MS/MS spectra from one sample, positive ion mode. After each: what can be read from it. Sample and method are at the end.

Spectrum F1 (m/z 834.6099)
above 15% of base peak | 355.263 [C24H35O2+], 356.267, 373.274 [C24H37O3+]
below 15% | 159.116, 213.164, 241.195, 245.154, 319.240, 337.253 [C24H33O+], 357.280, 374.277, 391.286 [C24H39O4+], 426.322 [C24H44NO5+], 427.324
Best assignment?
The ion is C48H84NO10+. RT 259 s.

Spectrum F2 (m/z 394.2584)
above 15% of base peak | 81.070 [C6H9+], 95.086 [C7H11+], 107.085 [C8H11+], 109.101 [C8H13+], 121.101, 133.101 [C10H13+], 145.102 [C11H13+], 157.101 [C12H13+], 159.117 [C12H15+], 285.185 [C19H25O2+ (loss of C3H11NO3)], 331.191 [C20H27O4+ (loss of C2H9NO)], 349.202 [C20H29O5+ (loss of C2H7N)], 357.270, 394.262 [C22H36NO5+ (precursor)]
What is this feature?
C22H36NO5+; most likely C22H32O5 as [M+NH4]+. No structure assigned. RT 256 s.

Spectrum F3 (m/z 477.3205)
above 15% of base peak | 81.070 [C6H9+], 95.086 [C7H11+], 97.101 [C7H13+], 107.086 [C8H11+], 109.101 [C8H13+], 121.101, 157.101 [C12H13+], 159.117 [C12H15+], 395.295 [C27H39O2+ (loss of CH6O4)], 413.307 [C27H41O3+ (loss of CH2O2 + H2O)], 423.289 [C28H39O3+ (loss of 3 H2O)], 441.299 [C28H41O4+ (loss of 2 H2O)], 442.302, 459.309 [C28H43O5+ (loss of H2O)]
Which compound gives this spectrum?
The ion is C28H45O6+. RT 262 s.

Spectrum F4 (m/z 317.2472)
above 15% of base peak | 93.070 [C7H9+], 95.086 [C7H11+], 107.086 [C8H11+], 109.101 [C8H13+], 121.101, 135.117 [C10H15+ (loss of C11H18O2)], 147.117 [C11H15+ (loss of C10H18O2)], 149.133 [C11H17+ (loss of C10H16O2)], 253.195 [C19H25+ (loss of C2H8O2)], 257.226 [C19H29+ (loss of C2H4O2)], 271.205 [C19H27O+ (loss of C2H6O)], 299.200, 299.236 [C21H31O+ (loss of H2O)], 317.248 [C21H33O2+ (precursor)]
Best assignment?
The ion is C21H33O2+. RT 259 s.

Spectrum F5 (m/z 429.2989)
above 15% of base peak | 81.070 [C6H9+], 93.070 [C7H9+], 95.086 [C7H11+], 107.086 [C8H11+], 109.101 [C8H13+], 113.096 [C7H13O+], 121.101, 133.101 [C10H13+], 135.117 [C10H15+], 177.164 [C13H21+], 239.127 [C13H19O4+ (loss of C14H22)], 393.278 [C27H37O2+ (loss of 2 H2O)], 411.289 [C27H39O3+ (loss of H2O)], 429.301 [C27H41O4+ (precursor)]
What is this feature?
The ion is C27H41O4+. RT 261 s.

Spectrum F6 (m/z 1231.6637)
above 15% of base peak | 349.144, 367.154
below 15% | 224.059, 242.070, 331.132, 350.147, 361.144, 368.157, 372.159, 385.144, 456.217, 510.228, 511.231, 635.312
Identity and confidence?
No annotation. RT 271 s.

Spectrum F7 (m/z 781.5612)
above 15% of base peak | 159.117 [C12H15+], 337.252 [C24H33O+], 355.263 [C24H35O2+], 356.267, 373.274 [C24H37O3+], 374.277, 391.284 [C24H39O4+]
below 15% | 105.070 [C8H9+], 133.101 [C10H13+], 145.101 [C11H13+], 161.133 [C12H17+], 173.133 [C13H17+], 199.148 [C15H19+], 392.288
What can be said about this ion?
The ion is C48H77O8+. RT 275 s.

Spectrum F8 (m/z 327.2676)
above 15% of base peak | 147.117 [C11H15+ (loss of C12H20O)], 161.133 [C12H17+ (loss of C11H18O)], 201.164 [C15H21+ (loss of C8H14O)], 215.180 [C16H23+ (loss of C7H12O)], 309.257 [C23H33+ (loss of H2O)], 327.268 [C23H35O+ (precursor)]
below 15% | 95.086 [C7H11+], 105.070 [C8H9+], 107.086 [C8H11+], 133.101 [C10H13+ (loss of C13H22O)], 149.133 [C11H17+ (loss of C12H18O)], 163.148 [C12H19+ (loss of C11H16O)], 199.148 [C15H19+ (loss of C8H16O)], 310.260
What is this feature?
The ion is C23H35O+. RT 274 s.

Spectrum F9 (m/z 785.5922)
above 15% of base peak | 81.070 [C6H9+], 135.117 [C10H15+], 161.133 [C12H17+], 357.279 [C24H37O2+], 358.282
below 15% | 95.086 [C7H11+], 147.117 [C11H15+], 149.133 [C11H17+], 175.148 [C13H19+], 189.164 [C14H21+], 215.180 [C16H23+], 221.154 [C14H21O2+], 275.200 [C18H27O2+], 339.269 [C24H35O+]
Identity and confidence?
The ion is C48H81O8+. Class: Steroids and steroid derivatives. RT 266 s.
Possible structures for C24H40O4 [2M+H]+ (probability): Hyodeoxycholic acid, CC(CCC(=O)O)C1CCC2C3CC(O)C4CC(O)CCC4(C)C3CCC12C (0.30) | ChenoDeoxyCholic acid, CC(CCC(=O)O)C1CCC2C3C(O)CC4CC(O)CCC4(C)C3CCC12C (0.12) | CC(CCC(=O)O)C1CCC2C3CCC4CC(O)CCC4(C)C3C(O)CC12C (0.04) | something else (0.54)

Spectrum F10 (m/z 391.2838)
above 15% of base peak | 107.086 [C8H11+], 121.101, 147.117 [C11H15+], 159.117 [C12H15+], 161.133 [C12H17+], 201.164 [C15H21+ (loss of C9H18O4)], 215.180 [C16H23+ (loss of C8H16O4)], 309.257 [C23H33+ (loss of CH6O4)], 327.268 [C23H35O+ (loss of CH2O2 + H2O)], 328.271, 337.252 [C24H33O+ (loss of 3 H2O)], 355.263 [C24H35O2+ (loss of 2 H2O)], 356.267, 373.274 [C24H37O3+ (loss of H2O)]
Which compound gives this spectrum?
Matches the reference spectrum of 12-Ketolithocholic acid. Formula C24H38O4, ion [M+H]+, structure CC(CCC(=O)O)C1CCC2C3CCC4CC(O)CCC4(C)C3CC(=O)C12C. RT 269 s.

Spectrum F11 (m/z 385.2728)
above 15% of base peak | 81.070, 95.086 [C7H11+], 107.086 [C8H11+], 109.101 [C8H13+], 121.101, 145.101 [C11H13+], 157.101 [C12H13+], 159.117 [C12H15+], 171.117 [C13H15+], 173.133 [C13H17+], 285.185 [C19H25O2+ (loss of C6H12O)], 367.263 [C25H35O2+ (loss of H2O)], 368.267, 385.275 [C25H37O3+ (precursor)]
What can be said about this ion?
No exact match. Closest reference: 1beta,3alpha,7alpha-Trihydroxy-5beta-cholan-24-oic Acid, CC(CCC(=O)O)C1CCC2C3C(O)CC4CC(O)CC(O)C4(C)C3CCC12C ([M+H-2H2O]+ 373.2737), shifted by +12.0000 (+C). That gives C25H37O3+. The formula is firmer than the structure. RT 265 s.

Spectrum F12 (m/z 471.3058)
above 15% of base peak | 431.276 [C24H40NaO5+ (loss of C3H4)], 471.308 [C27H44NaO5+ (precursor)]
below 15% | 81.070 [C6H9+], 95.086 [C7H11+], 107.086 [C8H11+], 109.101 [C8H13+], 121.101, 133.101 [C10H13+], 135.117 [C10H15+], 145.102 [C11H13+], 149.096 [C10H13O+], 159.117 [C12H15+], 429.262 [C24H38NaO5+ (loss of C3H6)], 453.295 [C27H42NaO4+ (loss of H2O)]
Which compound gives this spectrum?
C27H44NaO5+; most likely C27H44O5 as [M+Na]+. No structure assigned. RT 257 s.

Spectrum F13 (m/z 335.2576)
above 15% of base peak | 81.070, 95.086 [C7H11+], 107.086 [C8H11+], 109.101 [C8H13+], 121.101, 135.117 [C10H15+], 147.117 [C11H15+ (loss of C10H20O3)], 149.133 [C11H17+ (loss of C10H18O3)], 159.117 [C12H15+ (loss of C9H20O3)], 161.133 [C12H17+ (loss of C9H18O3)], 281.226 [C21H29+ (loss of 3 H2O)], 299.236 [C21H31O+ (loss of 2 H2O)], 317.247 [C21H33O2+ (loss of H2O)], 335.258 [C21H35O3+ (precursor)]
What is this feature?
C21H34O3, [M+H]+: 11-Keto-pregnanediol or an isomer (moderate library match). CC(O)C1CCC2C3CCC4CC(O)CCC4(C)C3C(=O)CC12C. RT 257 s.

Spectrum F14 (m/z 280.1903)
above 15% of base peak | 149.096 [C10H13O+ (loss of C6H13NO2)], 245.154 [C16H21O2+ (loss of H2O + NH3)]
below 15% | 81.070, 85.065, 127.075 [C7H11O2+ (loss of C9H15NO)], 137.096 [C9H13O+ (loss of C7H13NO2)], 150.100, 201.127, 227.144, 246.157, 263.164 [C16H23O3+ (loss of NH3)]
Which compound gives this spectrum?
The ion is C16H26NO3+. RT 261 s.

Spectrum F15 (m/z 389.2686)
above 15% of base peak | 95.086 [C7H11+], 121.101, 133.101 [C10H13+], 135.117 [C10H15+], 147.117 [C11H15+], 165.128 [C11H17O+], 173.133 [C13H17+], 181.122 [C11H17O2+], 193.122 [C12H17O2+ (loss of C12H20O2)], 335.237 [C24H31O+ (loss of 3 H2O)], 353.248 [C24H33O2+ (loss of 2 H2O)], 354.251, 371.258 [C24H35O3+ (loss of H2O)], 389.269 [C24H37O4+ (precursor)]
Which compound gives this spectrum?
The ion is C24H37O4+. RT 259 s.

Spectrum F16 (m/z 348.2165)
above 15% of base peak | 109.101 [C8H13+], 203.107 [C13H15O2+ (loss of C7H15NO2)], 285.184 [C19H25O2+ (loss of CH5NO2)], 286.188, 348.218 [C20H30NO4+ (precursor)]
below 15% | 95.086 [C7H11+], 157.101 [C12H13+ (loss of C8H17NO4)], 189.091 [C12H13O2+ (loss of C8H17NO2)], 204.110, 215.106 [C14H15O2+ (loss of C6H15NO2)], 239.179 [C18H23+ (loss of C2H7NO4)], 255.211 [C19H27+ (loss of CH3NO4)], 329.247, 331.227
Annotation?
C20H30NO4+; most likely C20H26O4 as [M+NH4]+. No structure assigned. RT 273 s.
Possible structures for C20H26O4 [M+NH4]+ (probability): CC(C(=O)O)c1ccc2c(c1)CCC1C(C)(C(=O)O)CCCC21C (0.36) | something else (0.64)

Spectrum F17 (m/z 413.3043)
above 15% of base peak | 69.070, 81.070 [C6H9+], 93.070 [C7H9+], 95.086 [C7H11+], 107.086 [C8H11+], 109.101 [C8H13+], 121.101, 145.101 [C11H13+], 147.117 [C11H15+], 159.117 [C12H15+], 161.133 [C12H17+], 373.198, 395.294 [C27H39O2+ (loss of H2O)], 413.308 [C27H41O3+ (precursor)]
Identity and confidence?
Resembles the [M+H-H2O]+ spectrum of 9-acetyl-17-hydroxy-10,14-dimethyl-20-oxahexacyclo[11.9.0.0<2,10>.0<4,9>.0<14, 19>.0<19,21>]docosane (CC(=O)C12CCCCC1CC1C3CC4OC45CC(O)CCC5(C)C3CCC12C, m/z 369.2788); the precursor differs by +C2H4O. That gives C27H41O3+. Treat the relationship as a lead only. RT 258 s.

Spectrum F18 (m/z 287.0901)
above 15% of base peak | 147.044 [C9H7O2+ (loss of C7H8O3)], 167.034 [C8H7O4+ (loss of C8H8O)], 287.091 [C16H15O5+ (precursor)]
below 15% | 69.070, 81.070, 95.086, 107.086, 121.101, 133.101, 135.117, 148.048, 168.037, 241.195, 269.226
Which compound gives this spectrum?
Formula C16H14O5, ion [M+H]+. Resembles Sakuranetin (COc1cc(O)c2c(c1)OC(c1ccc(O)cc1)CC2=O) but not peak for peak; possibly an isomer. RT 263 s.

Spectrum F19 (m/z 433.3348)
above 15% of base peak | 81.070 [C6H9+], 93.070 [C7H9+], 95.086 [C7H11+], 107.086 [C8H11+], 109.101 [C8H13+], 121.101, 133.101 [C10H13+], 147.117 [C11H15+], 159.117 [C12H15+], 161.133 [C12H17+], 227.128 [C12H19O4+], 397.312 [C27H41O2+ (loss of 2 H2O)], 414.307, 415.322 [C27H43O3+ (loss of H2O)]
What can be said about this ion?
The ion is C27H45O4+. RT 263 s.
Possible structures for C27H44O4 [M+H]+ (probability): Calcitetrol, C=C1C(=CC=C2CCCC3(C)C2CCC3C(C)CCC(O)C(C)(C)O)CC(O)CC1O (0.27) | C=C1CCC(O)CC1=CC=C1CCCC2(C)C1CCC2C(C)CCC(O)C(C)(O)CO (0.05) | 1alpha,23S,25-trihydroxycholecalciferol, C=C1C(=CC=C2CCCC3(C)C2CCC3C(C)CC(O)CC(C)(C)O)CC(O)CC1O (0.04) | something else (0.64)

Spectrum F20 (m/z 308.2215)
above 15% of base peak | 57.070 [C4H9+], 67.055 [C5H7+], 69.070 [C5H9+], 81.070 [C6H9+], 93.070 [C7H9+], 95.086 [C7H11+], 105.070 [C8H9+], 107.086 [C8H11+], 109.101 [C8H13+ (loss of C10H17NO3)], 119.086 [C9H11+ (loss of C9H19NO3)], 121.101, 135.117 [C10H15+ (loss of C8H15NO3)], 273.184 [C18H25O2+ (loss of H2O + NH3)], 291.195 [C18H27O3+ (loss of NH3)]
Annotation?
Ion formula probably C18H30NO3+. RT 261 s.

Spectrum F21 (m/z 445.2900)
above 15% of base peak | 81.070 [C6H9+], 93.070 [C7H9+], 95.086 [C7H11+], 107.086 [C8H11+], 109.101 [C8H13+], 121.101, 133.101 [C10H13+], 135.117 [C10H15+], 147.117 [C11H15+], 153.055 [C8H9O3+], 159.117 [C12H15+], 161.133 [C12H17+], 445.296 [C25H42NaO5+ (precursor)]
below 15% | 399.290 [C24H40NaO3+ (loss of CH2O2)]
What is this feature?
Level 4: C25H42NaO5+. RT 260 s.

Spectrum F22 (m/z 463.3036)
above 15% of base peak | 81.070 [C6H9+], 93.070 [C7H9+], 95.086 [C7H11+], 97.101 [C7H13+], 107.086 [C8H11+], 109.101 [C8H13+], 159.117 [C12H15+], 171.117 [C13H15+], 290.211, 381.279 [C26H37O2+ (loss of CH6O4)], 399.289 [C26H39O3+ (loss of CH2O2 + H2O)], 409.273 [C27H37O3+ (loss of 3 H2O)], 427.281, 445.291
What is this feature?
The ion is C27H43O6+. RT 258 s.

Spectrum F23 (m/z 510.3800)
above 15% of base peak | 81.070 [C6H9+], 95.086 [C7H11+], 107.086 [C8H11+], 109.101 [C8H13+], 121.101, 135.117 [C10H15+], 149.096 [C10H13O+], 165.091 [C10H13O2+], 167.107 [C10H15O2+], 253.196 [C19H25+], 255.211 [C19H27+], 421.311 [C29H41O2+ (loss of H11NO4)], 439.322 [C29H43O3+ (loss of H9NO3)], 457.335
Identity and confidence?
C29H52NO6+; most likely C29H48O6 as [M+NH4]+. No structure assigned. RT 264 s.

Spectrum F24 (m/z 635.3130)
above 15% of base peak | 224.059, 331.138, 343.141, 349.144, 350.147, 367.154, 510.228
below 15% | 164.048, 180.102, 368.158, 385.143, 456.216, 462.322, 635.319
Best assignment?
Unknown. RT 271 s.

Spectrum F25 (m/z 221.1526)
above 15% of base peak | 81.070 [C6H9+ (loss of C8H12O2)], 93.070 [C7H9+ (loss of C7H12O2)], 105.070 [C8H9+ (loss of C6H12O2)], 107.086 [C8H11+ (loss of C6H10O2)], 119.086 [C9H11+ (loss of C5H10O2)], 159.117 [C12H15+ (loss of C2H6O2)], 161.133 [C12H17+ (loss of C2H4O2)], 185.133 [C14H17+ (loss of 2 H2O)], 203.143 [C14H19O+ (loss of H2O)], 221.154 [C14H21O2+ (precursor)]
below 15% | 95.086 [C7H11+ (loss of C7H10O2)], 133.101 [C10H13+ (loss of C4H8O2)], 162.136, 175.148 [C13H19+ (loss of CH2O2)]
Annotation?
The ion is C14H21O2+. RT 266 s.

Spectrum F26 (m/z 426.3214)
above 15% of base peak | 355.263 [C24H35O2+ (loss of H9NO3)], 356.267, 373.274 [C24H37O3+ (loss of 2 H2O + NH3)]
below 15% | 81.069 [C6H9+], 95.084, 107.086 [C8H11+], 133.101 [C10H13+], 145.101 [C11H13+], 147.117 [C11H15+], 159.117 [C12H15+], 213.164 [C16H21+], 245.154, 337.252 [C24H33O+ (loss of H11NO4)], 374.277
What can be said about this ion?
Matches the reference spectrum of cholic acid. Formula C24H40O5, ion [M+NH4]+, structure C12CC(O)CCC1(C)C1CC(O)C3(C)C(C(C)CCC(=O)O)CCC3C1C(O)C2. RT 257 s.

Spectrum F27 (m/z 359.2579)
above 15% of base peak | 81.070 [C6H9+], 95.086 [C7H11+], 107.086 [C8H11+], 133.101 [C10H13+], 135.117 [C10H15+], 145.101 [C11H13+], 147.117 [C11H15+], 159.117 [C12H15+], 185.133 [C14H17+ (loss of C9H18O3)], 199.148 [C15H19+ (loss of C8H16O3)], 201.164 [C15H21+ (loss of C8H14O3)], 341.248 [C23H33O2+ (loss of H2O)], 342.251, 359.259 [C23H35O3+ (precursor)]
What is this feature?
Level 3: related to the [M+H-H2O]+ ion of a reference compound, CC(C=CC(=O)O)C1CCC2C3C(O)CC4CC(O)CCC4(C)C3CCC12C, with -CH2 (-14.0157 Da). That gives C23H35O3+. The formula is firmer than the structure. RT 257 s.

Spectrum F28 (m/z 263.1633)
above 15% of base peak | 149.096 [C10H13O+ (loss of C6H10O2)]
below 15% | 81.070, 85.065, 127.075 [C7H11O2+ (loss of C9H12O)], 137.096 [C9H13O+ (loss of C7H10O2)], 146.060, 150.100, 201.127 [C14H17O+ (loss of C2H6O2)], 245.154 [C16H21O2+ (loss of H2O)], 246.157
Annotation?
The ion is C16H23O3+. RT 261 s.

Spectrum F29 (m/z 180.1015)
above 15% of base peak | 180.102 [C10H14NO2+ (precursor)]
below 15% | 56.965, 97.991, 110.097 [C7H12N+ (loss of C3H2O2)], 116.002, 120.081 [C8H10N+ (loss of C2H4O2)], 121.088, 121.101, 134.096 [C9H12N+ (loss of CH2O2)], 136.112 [C9H14N+ (loss of CO2)], 138.091 [C8H12NO+ (loss of C2H2O)], 139.095, 162.091 [C10H12NO+ (loss of H2O)], 163.112
What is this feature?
The ion is C10H14NO2+. RT 270 s.

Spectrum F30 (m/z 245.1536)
above 15% of base peak | 149.096 [C10H13O+ (loss of C6H8O)], 201.127 [C14H17O+ (loss of C2H4O)], 203.143 [C14H19O+ (loss of C2H2O)], 227.143 [C16H19O+ (loss of H2O)], 245.154 [C16H21O2+ (precursor)]
below 15% | 81.070 [C6H9+ (loss of C10H12O2)], 150.100, 165.091 [C10H13O2+ (loss of C6H8)], 175.112 [C12H15O+ (loss of C4H6O)], 189.127 [C13H17O+ (loss of C3H4O)], 202.131, 204.147, 212.120, 228.146
Identity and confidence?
The ion is C16H21O2+. Class: Benzopyrans. RT 261 s.

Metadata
Source: Rattus norvegicus
Instrument: Q Exactive
Run details: material: feces
Data set: ONR RatStudy
